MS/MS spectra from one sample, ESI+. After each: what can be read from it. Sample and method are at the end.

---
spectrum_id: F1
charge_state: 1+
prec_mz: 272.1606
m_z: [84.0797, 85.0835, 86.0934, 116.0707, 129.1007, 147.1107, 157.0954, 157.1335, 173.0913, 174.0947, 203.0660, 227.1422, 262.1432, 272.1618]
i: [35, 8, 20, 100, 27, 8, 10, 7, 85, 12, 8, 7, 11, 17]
C12H22N3O4+; most likely C12H21N3O4 as [M+H]+. No structure assigned. Confidence 0.98. RT 36 s.
Fragment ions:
- 84.0797 = C5H10N+
- 116.0707 = C5H10NO2+
- 129.1007 = C6H13N2O+
- 157.1335 = C8H17N2O+
- 173.0913 = C7H13N2O3+ (loss of C5H9NO)
- 272.1618 = precursor
Structure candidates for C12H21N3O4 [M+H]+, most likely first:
- Val-Gly-Pro, CC(C)C(N)C(=O)NCC(=O)N1CCCC1C(=O)O (0.15)
- not listed (0.85)

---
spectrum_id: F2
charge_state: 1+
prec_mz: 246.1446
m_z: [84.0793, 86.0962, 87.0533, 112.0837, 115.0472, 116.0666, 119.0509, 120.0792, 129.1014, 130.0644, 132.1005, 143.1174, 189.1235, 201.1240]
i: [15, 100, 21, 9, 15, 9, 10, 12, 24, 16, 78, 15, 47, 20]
C10H20N3O4+; most likely C10H19N3O4 as [M+H]+. No structure assigned. Confidence 1.00. RT 42 s.
Fragment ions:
- 84.0793 = C5H10N+
- 86.0962 = C5H12N+
- 120.0792 = C8H10N+
- 129.1014 = C6H13N2O+
- 130.0644 = C9H8N+
- 132.1005 = C6H14NO2+
- 143.1174 = C7H15N2O+
- 189.1235 = C8H17N2O3+ (loss of C2H3NO)
- 201.1240 = C9H17N2O3+ (loss of CH3NO)
Structure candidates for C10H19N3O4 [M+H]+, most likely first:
- Gly-Gly-Ile, CCC(C)C(NC(=O)CNC(=O)CN)C(=O)O (0.15)
- Gly-Gly-Leu, CC(C)CC(NC(=O)CNC(=O)CN)C(=O)O (0.14)
- not listed (0.71)

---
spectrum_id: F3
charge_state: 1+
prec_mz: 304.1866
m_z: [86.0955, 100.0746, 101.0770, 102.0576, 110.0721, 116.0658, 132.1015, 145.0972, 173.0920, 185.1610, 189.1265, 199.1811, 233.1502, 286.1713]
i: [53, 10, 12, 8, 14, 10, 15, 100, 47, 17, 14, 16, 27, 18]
C13H26N3O5+; most likely C13H25N3O5 as [M+H]+. No structure assigned. Confidence 0.94. RT 58 s.
Fragment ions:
- 86.0955 = C5H12N+
- 100.0746 = C5H10NO+
- 132.1015 = C6H14NO2+
- 145.0972 = C6H13N2O2+
- 173.0920 = C7H13N2O3+
- 189.1265 = C11H15N3+•
- 199.1811 = C11H23N2O+
- 233.1502 = C10H21N2O4+ (loss of C3H5NO)

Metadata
Source given for the study: Homo sapiens
Instrument: maXis
Extract: SPE, 100% methanol elution
Strain: Streptococcus sanguinis VMC66
Method: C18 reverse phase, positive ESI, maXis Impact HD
Setting: aerobic
Medium: brain heart infusion broth
Material: culture supernatant
Dataset: HMP cultures full set
